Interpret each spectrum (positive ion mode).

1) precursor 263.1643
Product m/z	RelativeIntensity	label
93.070	45	C7H9+ loss of C9H14O3
97.065	44	C6H9O+ loss of C10H14O2
105.070	47	C8H9+ loss of C8H14O3
119.086	83	C9H11+ loss of C7H12O3
121.101	207
123.081	999
125.060	121	C7H9O2+ loss of C9H14O
133.101	69
135.081	43	C9H11O+ loss of C7H12O2
147.081	114	C10H11O+ loss of C6H12O2
147.117	52	C11H15+ loss of C5H8O3
157.101	52	C12H13+ loss of C4H10O3
159.117	115	C12H15+ loss of C4H8O3
161.096	96	C11H13O+ loss of C5H10O2
163.112	51	C11H15O+ loss of C5H8O2
185.133	68	C14H17+ loss of C2H6O3
187.112	44	C13H15O+ loss of C3H8O2
189.091	75	C12H13O2+ loss of C4H10O
201.164	49	C15H21+ loss of CH2O3
203.107	49	C13H15O2+ loss of C3H8O
203.143	106	C14H19O+ loss of C2H4O2
205.123	396	C13H17O2+ loss of C3H6O
207.102	64	C12H15O3+ loss of C4H8
217.123	98	C14H17O2+ loss of C2H6O
217.158	46
227.143	57	C16H19O+ loss of 2 H2O
245.154	139	C16H21O2+ loss of H2O
263.164	997	C16H23O3+ precursor
Annotation?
Ion formula C16H23O3+; adduct and structure open. (p = 1.00). Retention time: 8.0 min.

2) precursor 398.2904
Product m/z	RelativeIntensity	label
79.054	235	C6H7+
81.070	265	C6H9+
91.054	211	C7H7+
93.070	361	C7H9+
95.049	232	C6H7O+
95.086	325	C7H11+
97.065	337	C6H9O+
99.044	301	C5H7O2+
105.070	235	C8H9+
107.086	333	C8H11+
109.065	285	C7H9O+
109.101	228	C8H13+
113.060	222	C6H9O2+
119.086	325	C9H11+
121.101	313
123.080	999
131.086	251	C10H11+
133.101	247
135.081	251	C9H11O+
137.060	249	C8H9O2+
137.096	251
139.075	680	C8H11O2+
149.097	209	C10H13O+
157.101	230	C12H13+
165.091	245	C10H13O2+
169.086	263	C9H13O3+
179.107	287	C11H15O2+
345.206	224
Which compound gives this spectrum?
Ion formula C22H40NO5+; adduct and structure open. (p = 0.97). Retention time: 8.0 min.

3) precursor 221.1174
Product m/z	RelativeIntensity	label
83.049	41	C5H7O+ loss of C8H10O2
93.070	67	C7H9+ loss of C6H8O3
95.086	33
97.065	169	C6H9O+ loss of C7H8O2
99.044	46	C5H7O2+ loss of C8H10O
105.070	54	C8H9+ loss of C5H8O3
107.086	35
109.065	30
111.081	89	C7H11O+ loss of C6H6O2
119.086	58	C9H11+ loss of C4H6O3
121.065	40	C8H9O+ loss of C5H8O2
121.101	36
123.081	154
133.101	64
135.044	32
143.086	33
147.081	28
151.112	66	C10H15O+ loss of C3H2O2
159.117	43	C12H15+ loss of CH2O3
161.060	28
161.096	159	C11H13O+ loss of C2H4O2
161.133	102
163.112	25
175.148	34
179.107	999	C11H15O2+ loss of C2H2O
185.133	59
203.143	141
221.118	509	C13H17O3+ precursor
Which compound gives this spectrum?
Ion formula C13H17O3+; adduct and structure open. (p = 1.00). Retention time: 8.0 min.

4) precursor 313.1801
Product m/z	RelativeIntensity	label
83.049	250	C5H7O+
91.054	250	C7H7+
93.070	239	C7H9+
109.065	175	C7H9O+
117.070	208	C9H9+ loss of C11H16O3
119.086	155	C9H11+ loss of C11H14O3
123.081	175
129.070	451	C10H9+ loss of C10H16O3
131.086	384	C10H11+ loss of C10H14O3
141.070	246	C11H9+ loss of C9H16O3
143.085	242	C11H11+ loss of C9H14O3
157.101	199	C12H13+ loss of C8H12O3
167.085	181	C13H11+ loss of C7H14O3
169.101	438	C13H13+ loss of C7H12O3
171.117	185	C13H15+ loss of C7H10O3
183.117	268	C14H15+ loss of C6H10O3
195.117	415	C15H15+ loss of C5H10O3
201.127	357	C14H17O+ loss of C6H8O2
209.133	395	C16H17+ loss of C4H8O3
211.148	442	C16H19+ loss of C4H6O3
221.133	194	C17H17+ loss of C3H8O3
239.143	775	C17H19O+ loss of C3H6O2
247.133	327	C15H19O3+ loss of C5H6
249.164	356	C19H21+ loss of CH2O2 + H2O
251.180	226	C19H23+ loss of CH2O3
267.175	999	C19H23O+ loss of CH2O2
295.169	384	C20H23O2+ loss of H2O
313.180	380	C20H25O3+ precursor
What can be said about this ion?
Ion formula C20H25O3+; adduct and structure open. (p = 1.00). Retention time: 8.1 min.

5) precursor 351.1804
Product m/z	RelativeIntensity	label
93.070	51	C7H9+
95.049	64	C6H7O+
97.065	41	C6H9O+
107.086	99	C8H11+
109.065	51	C7H9O+
109.101	37
111.044	43	C6H7O2+
111.081	116	C7H11O+
117.070	38
119.086	35
121.101	37
123.080	69
127.075	116	C7H11O2+
135.081	527	C9H11O+
137.060	79	C8H9O2+
153.091	114	C9H13O2+ loss of C10H14O4
159.081	225	C11H11O+ loss of C8H16O5
161.096	60	C11H13O+ loss of C8H14O5
163.076	249	C10H11O2+ loss of C9H16O4
171.102	36
181.086	90	C10H13O3+ loss of C9H14O3
197.081	999	C10H13O4+ loss of C9H14O2
227.143	40	C16H19O+ loss of C3H8O5
255.139	39
305.176	41	C18H25O4+ loss of CH2O2
315.159	103	C19H23O4+ loss of 2 H2O
333.169	72	C19H25O5+ loss of H2O
351.178	69	C19H27O6+ precursor
Annotation?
Ion C19H27O6+, likely [M+H]+ of C19H26O6; structure open. (p = 0.83). Retention time: 8.1 min.

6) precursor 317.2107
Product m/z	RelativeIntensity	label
81.070	564	C6H9+
91.054	652	C7H7+
93.070	718	C7H9+
95.086	793	C7H11+
97.065	536	C6H9O+
105.070	470	C8H9+
107.086	687	C8H11+
109.065	530	C7H9O+
109.101	567	C8H13+
113.060	566	C6H9O2+
117.070	594	C9H9+
119.086	742	C9H11+ loss of C11H18O3
121.101	761
123.081	855
125.096	500	C8H13O+ loss of C12H16O2
131.086	906	C10H11+ loss of C10H18O3
133.102	728
135.080	464	C9H11O+ loss of C11H18O2
137.060	634	C8H9O2+ loss of C12H20O
137.096	539
143.086	524	C11H11+ loss of C9H18O3
145.101	517	C11H13+ loss of C9H16O3
161.096	518	C11H13O+ loss of C9H16O2
179.107	493	C11H15O2+ loss of C9H14O
187.148	993	C14H19+ loss of C6H10O3
299.164	571
299.201	893	C20H27O2+ loss of H2O
317.211	999	C20H29O3+ precursor
What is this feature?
Best ion formula, uncertain: C20H29O3+. (p = 0.72). Retention time: 8.1 min.

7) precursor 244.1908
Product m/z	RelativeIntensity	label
79.054	15
81.070	61	C6H9+ loss of C7H17NO3
83.086	74	C6H11+ loss of C7H15NO3
93.070	68	C7H9+ loss of C6H17NO3
95.086	38
97.065	36
97.101	12
99.080	76	C6H11O+ loss of C7H15NO2
107.086	54	C8H11+ loss of C5H15NO3
109.101	26
111.080	32
114.091	13
121.101	42
123.117	12
135.117	28
149.133	290	C11H17+ loss of C2H9NO3
159.117	58	C12H15+ loss of CH11NO3
166.159	217	C11H20N+ loss of C2H6O3
167.143	137	C11H19O+ loss of C2H7NO2
177.127	42	C12H17O+ loss of CH9NO2
184.170	52	C11H22NO+ loss of C2H4O2
194.154	127	C12H20NO+ loss of CH6O2
195.138	20
199.169	12
212.165	999	C12H22NO2+ loss of CH4O
213.149	17
227.164	15
244.191	22	C13H26NO3+ precursor
Identity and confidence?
Ion C13H26NO3+, likely [M+H]+ of C13H25NO3; structure open. Likely class: Fatty Acyls. (p = 1.00). Retention time: 8.1 min.

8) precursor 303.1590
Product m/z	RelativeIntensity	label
93.070	44	C7H9+
101.060	36
105.070	35
107.085	51	C8H11+ loss of C10H12O4
111.081	96	C7H11O+ loss of C11H12O3
121.065	30
121.101	37
123.081	35
125.096	31
129.055	30
149.060	68	C9H9O2+ loss of C9H14O2
151.076	88	C9H11O2+ loss of C9H12O2
159.117	31
161.096	35
175.076	32
175.112	33
177.055	643	C10H9O3+ loss of C8H14O
177.089	39
191.106	60	C12H15O2+ loss of C6H8O2
193.122	40	C12H17O2+ loss of C6H6O2
203.107	34
219.102	100	C13H15O3+ loss of C5H8O
219.136	30
243.138	37
245.118	41	C15H17O3+ loss of C3H6O
261.149	999	C16H21O3+ loss of C2H2O
285.149	40	C18H21O3+ loss of H2O
303.159	739	C18H23O4+ precursor
Best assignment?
Best ion formula, uncertain: C18H23O4+. May be an in-source fragment. (p = 0.86). Retention time: 8.1 min.

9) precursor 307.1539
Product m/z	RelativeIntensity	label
81.070	51	C6H9+
93.070	58	C7H9+
95.086	47	C7H11+
97.065	43	C6H9O+
107.086	61	C8H11+
109.065	88	C7H9O+ loss of C10H14O4
111.044	41	C6H7O2+ loss of C11H16O3
113.023	106	C5H5O3+ loss of C12H18O2
119.086	81	C9H11+ loss of C8H12O5
121.101	146
123.080	106
133.101	52
135.117	43	C10H15+ loss of C7H8O5
145.101	110	C11H13+ loss of C6H10O5
159.117	101	C12H15+ loss of C5H8O5
163.076	45	C10H11O2+ loss of C7H12O3
163.112	59	C11H15O+ loss of C6H8O4
179.107	42	C11H15O2+ loss of C6H8O3
183.117	50	C14H15+ loss of C3H8O5
185.133	68	C14H17+ loss of C3H6O5
187.112	104	C13H15O+ loss of C4H8O4
191.070	84	C11H11O3+ loss of C6H12O2
201.128	74	C14H17O+ loss of C3H6O4
205.122	234	C13H17O2+ loss of C4H6O3
229.123	116	C15H17O2+ loss of C2H6O3
247.133	999	C15H19O3+ loss of C2H4O2
289.180	51
307.154	532	C17H23O5+ precursor
Which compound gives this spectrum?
Ion formula C17H23O5+; adduct and structure open. (p = 1.00). Retention time: 8.1 min.

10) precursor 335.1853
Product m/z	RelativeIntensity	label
107.086	26
109.065	21
119.086	26
121.101	21
123.081	46
133.101	21
149.096	36
151.075	37
157.101	32
159.081	21
161.096	21
163.076	31
171.117	24
173.096	25
173.133	27
177.091	52	C11H13O2+ loss of C8H14O3
189.128	21
191.107	25
197.132	33
205.086	21
215.143	53	C15H19O+ loss of C4H8O4
219.102	79	C13H15O3+ loss of C6H12O2
243.138	34
247.097	170	C14H15O4+ loss of C5H12O
257.154	26
285.149	66	C18H21O3+ loss of CH6O2
303.159	999	C18H23O4+ loss of CH4O
335.185	499	C19H27O5+ precursor
Which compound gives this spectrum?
Ion formula C19H27O5+; adduct and structure open. (p = 1.00). Retention time: 8.2 min.

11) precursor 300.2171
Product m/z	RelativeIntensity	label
79.054	28
93.070	46	C7H9+
95.086	366	C7H11+
97.065	595	C6H9O+
107.049	46	C7H7O+ loss of C9H23NO3
107.086	26
109.101	170	C8H13+ loss of C8H17NO4
111.080	28
113.060	142	C6H9O2+ loss of C10H21NO2
115.075	588	C6H11O2+ loss of C10H19NO2
119.086	21
121.065	46	C8H9O+ loss of C8H21NO3
121.101	30
123.081	21
133.101	22
135.081	25
135.117	40
137.096	94
149.060	59	C9H9O2+ loss of C7H21NO2
155.072	28
155.107	999	C9H15O2+ loss of C7H15NO2
181.086	140
191.143	32
209.154	54	C13H21O2+ loss of C3H9NO2
219.175	22
247.170	63	C16H23O2+ loss of 2 H2O + NH3
265.180	109	C16H25O3+ loss of H2O + NH3
283.190	51	C16H27O4+ loss of NH3
Which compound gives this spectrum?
Ion formula C16H30NO4+; adduct and structure open. (p = 0.96). Retention time: 8.2 min.

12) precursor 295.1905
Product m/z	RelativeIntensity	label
81.070	247	C6H9+
93.070	295	C7H9+
95.086	508	C7H11+
97.065	212	C6H9O+ loss of C11H18O3
107.086	225	C8H11+ loss of C9H16O4
109.065	287	C7H9O+ loss of C10H18O3
109.101	539	C8H13+ loss of C9H14O4
119.086	345	C9H11+ loss of C8H16O4
121.065	179	C8H9O+ loss of C9H18O3
121.101	339
123.081	999
123.117	190	C9H15+ loss of C8H12O4
131.086	179	C10H11+ loss of C7H16O4
133.101	196
135.081	176	C9H11O+ loss of C8H16O3
137.096	651
143.086	223	C11H11+ loss of C6H16O4
149.096	953	C10H13O+ loss of C7H14O3
155.107	184	C9H15O2+ loss of C8H12O2
157.101	310	C12H13+ loss of C5H14O4
159.117	251	C12H15+ loss of C5H12O4
161.096	214	C11H13O+ loss of C6H14O3
199.148	701	C15H19+ loss of C2H8O4
217.159	271	C15H21O+ loss of C2H6O3
245.154	866	C16H21O2+ loss of CH6O2
259.170	368	C17H23O2+ loss of 2 H2O
277.181	440	C17H25O3+ loss of H2O
295.192	465	C17H27O4+ precursor
Best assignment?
Ion C17H27O4+, likely [M+H]+ of C17H26O4; structure open. (p = 0.85). Retention time: 8.2 min.

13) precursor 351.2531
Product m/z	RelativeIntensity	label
93.070	31	C7H9+
95.086	29	C7H11+
97.065	39	C6H9O+
105.070	26	C8H9+
107.086	45	C8H11+
109.065	37	C7H9O+
109.101	27	C8H13+
111.081	35	C7H11O+
115.076	35	C6H11O2+
119.086	24	C9H11+
121.101	37
123.080	91
127.075	26	C7H11O2+
133.101	23
135.081	114	C9H11O+
137.060	27	C8H9O2+
137.096	34
139.075	40	C8H11O2+
151.076	30	C9H11O2+
153.091	34	C9H13O2+ loss of C12H22O2
159.081	44	C11H11O+ loss of C10H24O3
163.075	49	C10H11O2+ loss of C11H24O2
165.091	24	C10H13O2+ loss of C11H22O2
197.081	176	C10H13O4+ loss of C11H22
315.158	27
319.227	204	C20H31O3+ loss of CH4O
333.205	27
351.254	999	C21H35O4+ precursor
Which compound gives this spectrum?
Ion C21H35O4+, likely [M+H]+ of C21H34O4; structure open. (p = 0.83). Retention time: 8.2 min.
Candidates for C21H34O4 [M+H]+, with the chance of each: CCCCCCCCCCCCC1=C(C)C(=O)C(OC)=C(OC)C1=O (26%); COC1=C(OC)C(=O)C(CCCCCCCCCC(C)C)=C(C)C1=O (6%); CCCCCCCCCCCCC1=C(OC)C(=O)C(C)=C(OC)C1=O (in silico) (5%); COC1=C(OC)C(=O)C(CCCCCCCCC(C)(C)C)=C(C)C1=O (3%); not listed (60%)

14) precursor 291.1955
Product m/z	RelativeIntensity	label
93.070	141	C7H9+ loss of C11H18O3
95.086	271	C7H11+ loss of C11H16O3
107.049	172	C7H7O+ loss of C11H20O2
107.086	177	C8H11+ loss of C10H16O3
109.065	144	C7H9O+ loss of C11H18O2
109.101	123	C8H13+ loss of C10H14O3
111.081	385	C7H11O+ loss of C11H16O2
119.086	192	C9H11+ loss of C9H16O3
121.102	148
123.081	335
133.101	129
135.081	135	C9H11O+ loss of C9H16O2
149.096	145	C10H13O+ loss of C8H14O2
151.076	999	C9H11O2+ loss of C9H16O
157.101	116	C12H13+ loss of C6H14O3
171.117	113	C13H15+ loss of C5H12O3
173.133	148	C13H17+ loss of C5H10O3
189.128	343	C13H17O+ loss of C5H10O2
191.143	273	C13H19O+ loss of C5H8O2
197.117	187	C11H17O3+ loss of C7H10
207.138	813	C13H19O2+ loss of C5H8O
215.107	288
217.122	196	C14H17O2+ loss of C4H10O
233.154	992	C15H21O2+ loss of C3H6O
273.112	385
273.148	170
273.185	124	C18H25O2+ loss of H2O
291.196	770	C18H27O3+ precursor
Identity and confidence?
Ion formula C18H27O3+; adduct and structure open. (p = 0.99). Retention time: 8.2 min.

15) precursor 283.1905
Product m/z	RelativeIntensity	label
81.070	78	C6H9+
83.086	145	C6H11+
85.065	206	C5H9O+ loss of C11H18O3
95.086	130	C7H11+ loss of C9H16O4
97.065	272	C6H9O+ loss of C10H18O3
105.070	117	C8H9+ loss of C8H18O4
107.086	149	C8H11+ loss of C8H16O4
109.101	123	C8H13+ loss of C8H14O4
111.080	97	C7H11O+ loss of C9H16O3
119.086	128	C9H11+ loss of C7H16O4
121.101	704
123.080	139
123.117	99	C9H15+ loss of C7H12O4
125.096	102	C8H13O+ loss of C8H14O3
131.086	75	C10H11+ loss of C6H16O4
133.101	77
135.117	123	C10H15+ loss of C6H12O4
137.096	107
145.101	224	C11H13+ loss of C5H14O4
147.117	999	C11H15+ loss of C5H12O4
149.096	79	C10H13O+ loss of C6H14O3
167.107	127	C10H15O2+ loss of C6H12O2
181.122	119	C11H17O2+ loss of C5H10O2
187.148	148	C14H19+ loss of C2H8O4
205.159	496	C14H21O+ loss of C2H6O3
223.169	717	C14H23O2+ loss of C2H4O2
247.170	76	C16H23O2+ loss of 2 H2O
283.192	139	C16H27O4+ precursor
Identity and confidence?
Ion formula C16H27O4+; adduct and structure open. (p = 1.00). Retention time: 8.2 min.

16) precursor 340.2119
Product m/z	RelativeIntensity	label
95.086	40
99.044	24
104.071	159	C4H10NO2+
109.101	124	C8H13+
111.080	24
115.076	27
121.101	21
123.081	21
125.096	42	C8H13O+
135.081	30
137.096	70
139.076	118	C8H11O2+
149.133	95	C11H17+ loss of C7H13NO5
151.148	82	C11H19+ loss of C7H11NO5
153.091	21
167.143	65	C11H19O+ loss of C7H11NO4
177.128	53	C12H17O+ loss of C6H13NO4
191.143	33
193.159	60	C13H21O+ loss of C5H9NO4
195.138	479	C12H19O2+ loss of C6H11NO3
219.138	25
236.165	22
237.149	121	C14H21O3+ loss of C4H9NO2
266.175	63	C15H24NO3+ loss of C3H6O2
305.175	26
308.186	999	C17H26NO4+ loss of CH4O
322.202	22
340.214	120	C18H30NO5+ precursor
Which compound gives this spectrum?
Ion formula C18H30NO5+; adduct and structure open. (p = 1.00). Retention time: 8.2 min.

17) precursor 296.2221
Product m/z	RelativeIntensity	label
95.049	41	C6H7O+
95.086	29
109.101	26
111.081	80	C7H11O+ loss of C10H19NO2
119.086	42	C9H11+ loss of C8H19NO3
121.101	31
123.081	80
124.084	26
125.096	55	C8H13O+ loss of C9H17NO2
131.086	30
133.101	37
137.096	147
145.101	56	C11H13+ loss of C6H17NO3
147.117	47	C11H15+ loss of C6H15NO3
151.076	82	C9H11O2+ loss of C8H19NO
157.102	29
159.117	31
173.096	41
173.133	357
175.112	52
187.148	322	C14H19+ loss of C3H11NO3
197.133	52	C15H17+ loss of C2H13NO3
205.122	55
205.159	43	C14H21O+ loss of C3H9NO2
215.143	297	C15H19O+ loss of C2H11NO2
233.154	44	C15H21O2+ loss of C2H9NO
247.170	999	C16H23O2+ loss of CH7NO
251.165	617	C15H23O3+ loss of C2H7N
What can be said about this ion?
Ion C17H30NO3+, likely [M+NH4]+ of C17H26O3; structure open. (p = 0.96). Retention time: 8.2 min.

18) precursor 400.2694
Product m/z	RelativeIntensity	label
81.070	107	C6H9+
93.070	116	C7H9+
95.086	93	C7H11+
97.065	183	C6H9O+
101.060	115	C5H9O2+
107.086	118	C8H11+
109.065	133	C7H9O+
109.101	184	C8H13+
111.080	112	C7H11O+
113.060	147	C6H9O2+
119.086	114	C9H11+
121.101	203
123.080	319
125.096	79	C8H13O+
133.101	91
137.060	87	C8H9O2+
137.096	127
139.075	999	C8H11O2+
151.112	88	C10H15O+
159.117	87	C12H15+
169.086	118	C9H13O3+
177.128	99	C12H17O+
179.107	141	C11H15O2+
195.138	82	C12H19O2+
267.159	96	C15H23O4+ loss of C6H15NO2
329.211	89	C21H29O3+ loss of H9NO3
347.222	128	C21H31O4+ loss of 2 H2O + NH3
365.232	100	C21H33O5+ loss of H2O + NH3
Annotation?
Ion C21H38NO6+, likely [M+NH4]+ of C21H34O6; structure open. (p = 0.96). Retention time: 8.2 min.

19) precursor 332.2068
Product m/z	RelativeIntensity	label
95.086	18
97.065	16
105.070	36
107.086	29
109.101	19
113.060	16
119.086	159	C9H11+
121.101	338
133.101	20
135.117	23
137.060	42	C8H9O2+ loss of C8H21NO4
145.101	31
149.060	38
151.075	21
159.117	233	C12H15+ loss of C4H15NO6
161.133	559	C12H17+ loss of C4H13NO6
163.112	19
167.071	119	C9H11O3+ loss of C7H19NO3
177.128	492	C12H17O+ loss of C4H13NO5
179.143	35
187.112	43	C13H15O+ loss of C3H15NO5
193.159	29
205.123	427	C13H17O2+ loss of C3H13NO4
219.138	22
223.133	999	C13H19O3+ loss of C3H11NO3
237.149	69	C14H21O3+ loss of C2H9NO3
265.144	20
283.154	152	C15H23O5+ loss of CH7NO
What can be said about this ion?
Ion C16H30NO6+, likely [M+NH4]+ of C16H26O6; structure open. (p = 0.99). Retention time: 8.3 min.

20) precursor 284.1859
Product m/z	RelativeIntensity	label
97.065	337	C6H9O+ loss of C9H17NO3
111.081	29
113.060	18
121.101	14
133.101	13
137.096	10
139.076	999	C8H11O2+ loss of C7H15NO2
161.133	26
185.133	10
189.128	33
203.143	39
207.138	48	C13H19O2+ loss of C2H7NO2
221.154	30
231.138	29
249.149	80	C15H21O3+ loss of H2O + NH3
267.159	169	C15H23O4+ loss of NH3
What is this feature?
Ion formula C15H26NO4+; adduct and structure open. (p = 1.00). Retention time: 8.3 min.

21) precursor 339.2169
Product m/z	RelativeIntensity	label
83.049	43	C5H7O+
93.070	47	C7H9+
95.086	110	C7H11+
97.065	95	C6H9O+
99.080	47	C6H11O+
107.086	64	C8H11+
109.065	50	C7H9O+
109.101	77	C8H13+
111.081	46	C7H11O+
113.060	49	C6H9O2+
115.076	72	C6H11O2+
119.086	73	C9H11+
121.101	255
123.081	999
125.096	63	C8H13O+
137.096	63
139.112	56	C9H15O+
141.091	69	C8H13O2+ loss of C11H18O3
159.117	47	C12H15+ loss of C7H16O5
161.133	45	C12H17+ loss of C7H14O5
163.112	72	C11H15O+ loss of C8H16O4
169.087	45
183.102	197	C10H15O3+ loss of C9H16O2
281.174	60	C16H25O4+ loss of C3H6O
303.158	50
303.196	56	C19H27O3+ loss of 2 H2O
321.207	50	C19H29O4+ loss of H2O
339.216	291	C19H31O5+ precursor
What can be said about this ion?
Ion formula C19H31O5+; adduct and structure open. (p = 1.00). Retention time: 8.3 min.

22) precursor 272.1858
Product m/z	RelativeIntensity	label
86.060	11
95.086	25
100.076	24
109.101	77	C8H13+ loss of C6H13NO4
119.086	11
125.096	17
135.081	17
135.117	12
137.096	40
139.075	64	C8H11O2+ loss of C6H15NO2
149.133	60	C11H17+ loss of C3H9NO4
151.112	12
151.148	59	C11H19+ loss of C3H7NO4
153.091	14
167.143	44	C11H19O+ loss of C3H7NO3
175.148	15
177.127	14
191.143	24
193.159	27
195.138	999	C12H19O2+ loss of C2H7NO2
199.097	12
205.123	13
237.149	18
254.248	135
255.159	602	C14H23O4+ loss of NH3
Which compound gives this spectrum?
Ion formula C14H26NO4+; adduct and structure open. (p = 1.00). Retention time: 8.3 min.

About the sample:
Organism: Pseudo-nitzschia cuspidata
MS platform: Q Exactive
Method: Q Exactive
Treatment: jasmonic acid
Dataset: 220420 PcuspJA EnvMetabOrbi
Tags: Ocean
